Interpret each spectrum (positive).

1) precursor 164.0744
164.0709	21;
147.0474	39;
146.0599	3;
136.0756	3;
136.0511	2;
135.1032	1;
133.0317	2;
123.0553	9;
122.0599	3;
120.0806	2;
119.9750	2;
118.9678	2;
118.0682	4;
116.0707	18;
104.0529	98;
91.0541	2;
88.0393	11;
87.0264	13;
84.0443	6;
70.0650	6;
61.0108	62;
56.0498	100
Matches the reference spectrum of Methionine methyl ester. Formula C6H13NO2S, ion [M+H]+, structure COC(=O)C(N)CCSC. Isomers are not excluded. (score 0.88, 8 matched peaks). Observed at 84 s.
Peak formulas, by exact mass: m/z 56.0498 C3H6N+; m/z 61.0108 C2H5S+; m/z 84.0443 C4H6NO+ (loss of C2H8OS); m/z 87.0264 C4H7S+ (loss of C2H7NO2); m/z 88.0393 C3H6NO2+ (loss of C3H8S); m/z 104.0529 C4H10NS+ (loss of C2H4O2); m/z 116.0707 C5H10NO2+ (loss of CH4S); m/z 147.0474 C6H11O2S+ (loss of NH3)

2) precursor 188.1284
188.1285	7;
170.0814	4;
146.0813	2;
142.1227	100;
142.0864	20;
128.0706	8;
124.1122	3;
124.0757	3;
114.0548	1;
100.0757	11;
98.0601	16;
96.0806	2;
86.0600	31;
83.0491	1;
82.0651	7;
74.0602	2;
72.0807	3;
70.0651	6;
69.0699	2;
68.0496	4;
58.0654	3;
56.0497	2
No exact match. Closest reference: 1-Methylpiperidine-2-carboxylic acid, CN1CCCCC1C(=O)O ([M+H]+ 144.1019), shifted by +44.0262 (+C2H4O). That gives C9H17NO3 ([M+H]+). The link is tentative. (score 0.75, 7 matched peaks). Observed at 84 s.
Peak formulas, by exact mass: m/z 56.0497 C3H6N+; m/z 68.0496 C4H6N+; m/z 70.0651 C4H8N+; m/z 82.0651 C5H8N+; m/z 86.0600 C4H8NO+; m/z 96.0806 C6H10N+ (loss of C3H8O3); m/z 100.0757 C5H10NO+ (loss of C4H8O2); m/z 142.1227 C8H16NO+ (loss of CH2O2); m/z 188.1285 C9H18NO3+ (precursor)

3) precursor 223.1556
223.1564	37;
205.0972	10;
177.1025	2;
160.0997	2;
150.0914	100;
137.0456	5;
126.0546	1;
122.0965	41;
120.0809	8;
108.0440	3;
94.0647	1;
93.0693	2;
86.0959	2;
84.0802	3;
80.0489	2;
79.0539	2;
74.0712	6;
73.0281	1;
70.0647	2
Best ion formula, uncertain: C11H19N4O+. Confidence 0.66. Observed at 88 s.
Peak formulas, by exact mass: m/z 120.0809 C8H10N+; m/z 122.0965 C8H12N+; m/z 137.0456 C5H5N4O+ (loss of C6H14); m/z 150.0914 C9H12NO+ (loss of C2H7N3); m/z 223.1564 C11H19N4O+ (precursor)

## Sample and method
Species: Mus musculus
Instrument: Q Exactive
Material: feces
Strain: C57BL/6J
Method: Q Exactive
Dataset: Hyperglycemic Gut Antibiotic Resilience
